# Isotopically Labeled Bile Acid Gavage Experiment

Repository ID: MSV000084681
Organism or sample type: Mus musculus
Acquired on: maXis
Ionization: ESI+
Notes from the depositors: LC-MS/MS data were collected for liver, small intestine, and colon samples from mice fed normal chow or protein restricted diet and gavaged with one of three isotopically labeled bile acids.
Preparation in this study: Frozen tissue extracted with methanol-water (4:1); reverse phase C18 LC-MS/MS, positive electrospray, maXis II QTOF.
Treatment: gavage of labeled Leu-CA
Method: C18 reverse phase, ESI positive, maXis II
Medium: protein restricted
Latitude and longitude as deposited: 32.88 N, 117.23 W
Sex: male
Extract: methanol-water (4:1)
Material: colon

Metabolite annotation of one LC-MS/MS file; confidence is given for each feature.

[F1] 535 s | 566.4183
strong (>30%): 158.9630 226.9507 425.3992 [C27H53O3+] 426.4021
medium (5-30%): 90.9746 95.0858 [C7H11+] 123.0410 163.0775 173.0213 [C3H10O6P+] 284.2947 [C18H38NO+] 294.8667 349.2029 394.4076 395.4069 415.1953 427.4024 505.3533 564.3442
Assignment: [M+H]+ of LPE 24:0, C29H60NO7P (rule-based lipid annotation).

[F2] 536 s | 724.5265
strong (>30%): 361.2736 [C23H37O3+] 542.4885 666.4820
medium (5-30%): 107.0896 121.1010 [C9H13+] 146.9810 157.1020 [C12H13+] 184.0739 [C5H15NO4P+] 203.1793 [C15H23+] 266.2846 [C18H36N+] 279.2721 362.2790 364.2581 365.2662 544.5024 583.5101 [C39H67O3+] 667.4827 668.4904
Assignment: The ion is C41H75NO7P+. Class: Glycerophospholipids. (p = 0.99)

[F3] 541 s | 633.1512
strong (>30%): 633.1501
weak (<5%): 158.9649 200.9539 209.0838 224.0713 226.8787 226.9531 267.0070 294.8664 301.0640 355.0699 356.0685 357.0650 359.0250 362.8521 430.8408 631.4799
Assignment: No confident match or formula.

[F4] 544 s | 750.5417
strong (>30%): 184.0739 [C5H15NO4P+] 361.2747 [C23H37O3+]
medium (5-30%): 133.0999 201.1659 216.9213 226.9552 279.2681 [C19H35O+] 359.2597 [C23H35O3+] 362.2772 385.2760 [C25H37O3+] 387.2901 [C25H39O3+] 390.2780 [C20H41NO4P+] 609.5217 610.5315 [C41H70O3+•] 704.4648 705.4731 747.5140 748.5244
Assignment: The ion is C43H77NO7P+. Class: Glycerophospholipids. (p = 1.00)

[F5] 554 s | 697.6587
strong (>30%): 360.3241 [C22H43NNaO+]
medium (5-30%): 184.0743 337.2729 361.3283
Assignment: The ion is C44H86N2NaO2+. Another ion of the same compound would help confirm this. (p = 0.98)

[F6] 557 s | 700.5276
strong (>30%): 184.0737 [C5H15NO4P+] 337.2738 [C21H37O3+] 360.3244
medium (5-30%): 158.9635 226.9522 313.2762 [C19H37O3+] 338.2789 361.3268 364.2618 [C18H39NO4P+] 559.5071
weak (<5%): 90.9772 263.2366 266.2860 279.2702 314.2778 362.9239
Assignment: The ion is C39H75NO7P+. (p = 0.97)

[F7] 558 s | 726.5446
strong (>30%): 337.2740 [C21H37O3+] 361.2720 542.4938 [C36H64NO2+] 585.5216 666.4911 [C38H69NO6P+ loss of C3H8O]
medium (5-30%): 95.0854 [C7H11+] 146.9826 184.0730 [C9H12O4+•] 279.2672 320.8621 338.2762 339.2918 [C21H39O3+] 364.2628 [C18H39NO4P+] 390.2748 540.4738 543.4922 544.5139 668.5035 [C38H71NO6P+ loss of C3H6O]
Assignment: The ion is C41H77NO7P+. Class: Glycerophospholipids. (p = 0.90)

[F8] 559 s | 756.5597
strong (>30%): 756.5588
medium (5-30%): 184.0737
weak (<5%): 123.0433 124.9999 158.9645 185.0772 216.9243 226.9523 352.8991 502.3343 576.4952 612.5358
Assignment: Unassigned.

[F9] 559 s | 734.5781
strong (>30%): 282.2791 [C18H36NO+] 554.5147 [C34H68NO4+] 555.5161 572.5237
medium (5-30%): 184.0735 264.2690 [C18H34N+] 265.2560 272.2595 [C16H34NO2+] 283.2848 300.2899 [C18H38NO2+] 301.2943 518.4975 536.5029 537.5095 556.5234 573.5304
weak (<5%): 226.9521 252.2669
Assignment: Likely formula C40H79NO10 ([M+H]+, ion C40H80NO10+). Class: Sphingolipids. (p = 0.97)

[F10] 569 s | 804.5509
strong (>30%): 146.9825 [C2H5NaO4P+] 184.0734 621.4868 745.4770 804.5507 [C44H80NNaO8P+ (precursor)]
medium (5-30%): 86.0983 185.0763 226.9542 313.2739 [C19H37O3+] 489.2408 [C25H39NaO6P+] 599.5023 [C37H68NaO4+] 600.5068 622.4901 623.4921 746.4789 [C40H70NNaO8P+ loss of C4H10]
weak (<5%): 158.9642 200.9519 747.4918
Assignment: The ion is C44H80NNaO8P+. Class: Glycerophospholipids. (p = 0.98)

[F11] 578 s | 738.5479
strong (>30%): 738.5485 [C42H77NO7P+ (precursor)]
weak (<5%): 158.9631 164.9205 184.0749 [C5H15NO4P+] 200.9528 216.9240 226.9511 311.2563 361.2779 [C26H35N+•] 484.3230 560.4961 597.4867 [C32H70O7P+] 735.4808 736.4444
Assignment: ether phosphatidylcholine; PC O-34:5; C42H76NO7P; [M+H]+.

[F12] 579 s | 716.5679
strong (>30%): 264.2685 [C18H34N+]
medium (5-30%): 184.0739 [C9H12O4+•] 226.9498 232.9098 252.2697 [C17H34N+] 265.2735 272.2584 [C16H34NO2+] 282.2809 [C18H36NO+] 506.4924 518.4931 [C34H64NO2+] 519.4952 536.5044 [C34H66NO3+] 698.5599 [C40H76NO8+ loss of H2O]
weak (<5%): 164.9218 378.9153 520.5029 537.5052 699.5562
Assignment: Likely formula C40H77NO9 ([M+H]+, ion C40H78NO9+). Class: Sphingolipids. (p = 0.98)
